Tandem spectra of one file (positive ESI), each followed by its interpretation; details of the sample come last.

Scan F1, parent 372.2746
strong (>30%): 137.0606 [C8H9O2+] 277.1805 [C17H25O3+] 295.1906 [C17H27O4+] 313.1498 331.1599 331.1932
medium (5-30%): 53.0191 56.9656 103.8819 131.0604 135.1580 235.0616 253.8040
Annotation: Ion formula C20H38NO5+; adduct and structure open. Confidence 0.94. RT = 8.9 min

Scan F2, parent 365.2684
strong (>30%): 347.2588 [C22H35O3+]
medium (5-30%): 57.0708 [C4H9+] 67.0550 [C5H7+] 69.0706 [C5H9+] 81.0703 [C6H9+] 83.0861 [C6H11+] 85.0653 [C5H9O+] 91.0548 [C7H7+] 93.0705 [C7H9+] 95.0856 [C7H11+] 97.0649 [C6H9O+] 105.0705 [C8H9+] 107.0861 [C8H11+] 109.0658 [C7H9O+] 119.0861 [C9H11+] 121.0653 [C8H9O+] 121.1021 [C9H13+] 135.1175 [C10H15+] 207.1403 287.2371 [C20H31O+] 315.2336 [C21H31O2+] 319.2664 365.2715 [C22H37O4+ (precursor)]
weak (<5%): 117.0698 [C9H9+] 132.0198 147.1169 [C11H15+] 159.1184 347.3000
Annotation: Ion formula C22H37O4+; adduct and structure open. Confidence 0.98. RT = 9.1 min

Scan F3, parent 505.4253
strong (>30%): 67.0547 [C5H7+] 81.0702 [C6H9+] 95.0858 [C7H11+] 505.4268 [C32H57O4+ (precursor)]
medium (5-30%): 55.0548 [C4H7+] 57.0706 [C4H9+] 69.0704 [C5H9+] 79.0546 [C6H7+] 83.0859 [C6H11+] 93.0702 [C7H9+] 97.1015 [C7H13+] 107.0858 [C8H11+] 109.1016 [C8H13+] 119.0858 [C9H11+] 121.1015 [C9H13+] 123.1172 [C9H15+] 131.0860 [C10H11+] 133.1015 [C10H13+] 135.1172 [C10H15+] 137.1327 [C10H17+] 159.1177 [C12H15+] 265.2185 279.2326 [C18H31O2+] 349.3095 [C23H41O2+] 375.3272 [C25H43O2+] 421.3344 [C26H45O4+] 487.4171 [C32H55O3+]
weak (<5%): 105.0701 [C8H9+]
Annotation: Ion formula C32H57O4+; adduct and structure open. Confidence 0.98. RT = 9.1 min

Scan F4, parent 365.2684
strong (>30%): 365.2698 [C22H37O4+ (precursor)]
medium (5-30%): 57.0707 [C4H9+] 347.2600 [C22H35O3+]
weak (<5%): 54.9655 84.8868 108.1028 165.0921 [C10H13O2+] 263.2023 [C17H27O2+] 329.9052
Annotation: Ion formula C22H37O4+; adduct and structure open. Confidence 0.99. RT = 9.4 min.
Structure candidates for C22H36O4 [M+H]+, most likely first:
CC(C)CCC(=O)C1(C)C(O)=C(C(=O)CC(C)C)C(=O)C1CCC(C)C (9%)
CC(C)CCC1=C(O)C(C)(CCC(C)C)C(=O)C(C(=O)CC(C)C)=C1O (5%)
something else (86%)

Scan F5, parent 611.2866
strong (>30%): 421.2395 611.2884 [C35H39N4O6+ (precursor)]
medium (5-30%): 407.2254 451.2150 465.2307 [C29H29N4O2+] 479.2447 [C30H31N4O2+] 494.2696 [C33H36NO3+] 538.2570 [C34H36NO5+] 565.2831 [C34H37N4O4+] 567.2994 [C34H39N4O4+]
weak (<5%): 91.8708 168.9646 406.2151 463.2137 466.2348 493.2579 523.2332 [C31H31N4O4+] 537.2486 [C32H33N4O4+] 591.6142
Annotation: Ion C35H39N4O6+, likely [M+H]+ of C35H38N4O6; structure open. Class: Tetrapyrroles and derivatives. Confidence 0.95. RT = 9.5 min.
Structure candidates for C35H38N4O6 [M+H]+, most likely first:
CCC1=C(C)C2=NC1=CC1=NC(=C(CC(=O)OC)C3=NC(=CC4=NC(=C2)C(CC)=C4C)C(C)C3CCC(=O)O)C(C(=O)O)=C1C (in silico) (6%)
CCC1c2cc3[nH]c4c(c3C)C(=O)C(C(=O)O)c4c3nc(cc4[nH]c(cc(n2)C1C)c(C(C)=O)c4C)C(C)C3CCC(=O)OC (6%)
something else (88%)

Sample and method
Species: Cyanobacteria
Instrument: Q Exactive
This injection: method: Q Exactive positive, data-dependent top 4
Data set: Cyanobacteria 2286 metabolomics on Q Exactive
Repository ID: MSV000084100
